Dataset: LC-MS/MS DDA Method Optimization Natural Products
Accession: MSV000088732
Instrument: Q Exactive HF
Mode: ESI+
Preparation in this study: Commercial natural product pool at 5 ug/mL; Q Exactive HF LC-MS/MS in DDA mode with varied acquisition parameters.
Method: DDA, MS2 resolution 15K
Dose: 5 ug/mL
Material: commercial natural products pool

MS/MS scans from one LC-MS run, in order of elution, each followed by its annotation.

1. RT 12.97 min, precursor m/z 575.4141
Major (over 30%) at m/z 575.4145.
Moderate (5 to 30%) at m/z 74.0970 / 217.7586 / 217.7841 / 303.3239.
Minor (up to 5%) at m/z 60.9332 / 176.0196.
Not annotated.

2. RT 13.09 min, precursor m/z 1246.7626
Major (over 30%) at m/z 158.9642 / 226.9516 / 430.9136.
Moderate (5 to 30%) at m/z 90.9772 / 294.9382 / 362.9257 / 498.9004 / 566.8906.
Unknown.

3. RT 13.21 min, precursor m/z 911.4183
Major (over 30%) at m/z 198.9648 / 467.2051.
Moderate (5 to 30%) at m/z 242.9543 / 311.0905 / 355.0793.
Not annotated.

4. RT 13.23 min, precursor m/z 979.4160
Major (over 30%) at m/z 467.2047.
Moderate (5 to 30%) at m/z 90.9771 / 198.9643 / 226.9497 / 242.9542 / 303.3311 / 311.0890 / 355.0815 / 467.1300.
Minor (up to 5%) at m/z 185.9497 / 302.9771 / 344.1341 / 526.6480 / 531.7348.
No annotation.

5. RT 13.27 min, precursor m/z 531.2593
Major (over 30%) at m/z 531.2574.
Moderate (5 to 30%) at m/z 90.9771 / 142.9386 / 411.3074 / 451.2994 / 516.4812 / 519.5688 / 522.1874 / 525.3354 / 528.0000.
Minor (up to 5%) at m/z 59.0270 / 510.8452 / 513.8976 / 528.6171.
No annotation.

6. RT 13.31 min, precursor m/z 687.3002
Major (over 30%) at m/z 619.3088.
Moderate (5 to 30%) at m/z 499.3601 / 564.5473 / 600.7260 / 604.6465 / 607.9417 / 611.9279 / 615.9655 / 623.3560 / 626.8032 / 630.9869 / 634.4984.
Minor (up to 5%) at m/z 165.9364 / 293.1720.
Unassigned.

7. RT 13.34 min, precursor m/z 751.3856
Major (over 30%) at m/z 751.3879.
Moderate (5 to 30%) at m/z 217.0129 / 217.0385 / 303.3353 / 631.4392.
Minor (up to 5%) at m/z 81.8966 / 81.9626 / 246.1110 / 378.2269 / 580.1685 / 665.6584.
No confident match or formula.

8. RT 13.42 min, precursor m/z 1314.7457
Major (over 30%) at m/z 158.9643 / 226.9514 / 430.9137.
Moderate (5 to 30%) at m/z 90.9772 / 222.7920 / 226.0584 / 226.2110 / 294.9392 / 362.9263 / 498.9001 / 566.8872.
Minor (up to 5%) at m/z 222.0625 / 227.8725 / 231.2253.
Not annotated.

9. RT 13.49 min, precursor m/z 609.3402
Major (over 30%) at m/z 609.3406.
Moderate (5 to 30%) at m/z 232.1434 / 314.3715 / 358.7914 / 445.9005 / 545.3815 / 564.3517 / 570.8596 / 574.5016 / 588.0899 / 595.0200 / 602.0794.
Unassigned.

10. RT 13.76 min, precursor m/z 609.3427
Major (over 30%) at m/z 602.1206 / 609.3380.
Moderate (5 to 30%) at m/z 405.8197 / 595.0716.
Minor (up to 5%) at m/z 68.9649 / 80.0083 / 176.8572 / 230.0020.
No annotation.

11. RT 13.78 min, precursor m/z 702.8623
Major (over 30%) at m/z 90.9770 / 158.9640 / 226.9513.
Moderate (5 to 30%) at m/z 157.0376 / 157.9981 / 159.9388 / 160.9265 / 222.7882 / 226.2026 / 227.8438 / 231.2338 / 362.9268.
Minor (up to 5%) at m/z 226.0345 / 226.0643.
No annotation.

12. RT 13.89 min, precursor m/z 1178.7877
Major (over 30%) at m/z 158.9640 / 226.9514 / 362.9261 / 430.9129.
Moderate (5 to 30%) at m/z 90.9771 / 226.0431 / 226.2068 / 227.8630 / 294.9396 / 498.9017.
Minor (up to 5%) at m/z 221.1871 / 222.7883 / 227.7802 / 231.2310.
No confident match or formula.

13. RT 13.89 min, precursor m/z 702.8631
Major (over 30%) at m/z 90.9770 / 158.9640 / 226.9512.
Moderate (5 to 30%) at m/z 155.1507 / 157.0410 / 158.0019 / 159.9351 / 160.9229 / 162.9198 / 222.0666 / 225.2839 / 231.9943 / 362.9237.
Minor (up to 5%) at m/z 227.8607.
No confident match or formula.

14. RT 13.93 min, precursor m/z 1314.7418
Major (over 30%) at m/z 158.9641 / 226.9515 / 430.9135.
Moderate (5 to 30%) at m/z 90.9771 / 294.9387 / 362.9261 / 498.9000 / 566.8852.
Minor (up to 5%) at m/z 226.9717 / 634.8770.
Unassigned.

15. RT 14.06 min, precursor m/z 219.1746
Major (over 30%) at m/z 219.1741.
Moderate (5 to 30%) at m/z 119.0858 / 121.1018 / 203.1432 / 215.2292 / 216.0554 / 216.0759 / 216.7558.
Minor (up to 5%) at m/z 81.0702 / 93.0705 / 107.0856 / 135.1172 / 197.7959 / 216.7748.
Fragments: 203.1432 C14H19O+, 121.1018 C9H13+, 119.0858 C9H11+. Composition C15H23O+; not identified further. (p = 0.98).
Chance of each structure for C15H22O [M+H]+: beta-Sinensal, C=CC(=C)CCC=C(C)CCC=C(C)C=O, p=0.22 | other, p=0.78

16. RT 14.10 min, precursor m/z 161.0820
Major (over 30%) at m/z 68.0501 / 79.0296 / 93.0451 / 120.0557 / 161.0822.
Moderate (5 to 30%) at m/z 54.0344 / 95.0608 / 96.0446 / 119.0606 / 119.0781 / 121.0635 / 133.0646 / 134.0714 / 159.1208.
Composition C8H9N4+; not identified further. (p = 1.00)

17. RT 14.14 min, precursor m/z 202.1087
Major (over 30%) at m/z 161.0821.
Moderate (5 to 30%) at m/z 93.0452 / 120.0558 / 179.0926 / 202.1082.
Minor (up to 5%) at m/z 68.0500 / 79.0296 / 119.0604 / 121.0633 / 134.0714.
Composition C10H12N5+; not identified further. (p = 0.99)

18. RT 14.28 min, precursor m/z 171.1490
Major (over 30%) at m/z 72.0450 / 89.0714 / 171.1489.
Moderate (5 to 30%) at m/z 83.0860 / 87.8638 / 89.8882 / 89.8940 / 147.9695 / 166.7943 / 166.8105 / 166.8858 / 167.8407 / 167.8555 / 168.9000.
Assigned ions: 89.0714 C3H9N2O+, 83.0860 C6H11+, 72.0450 C3H6NO+. Likely formula C9H18N2O ([M+H]+, ion C9H19N2O+). (p = 0.96).
Chance of each structure for C9H18N2O [M+H]+: 3-Cyclohexyl-1,1-dimethylurea, CN(C)C(=O)NC1CCCCC1, p=0.10 | other, p=0.90
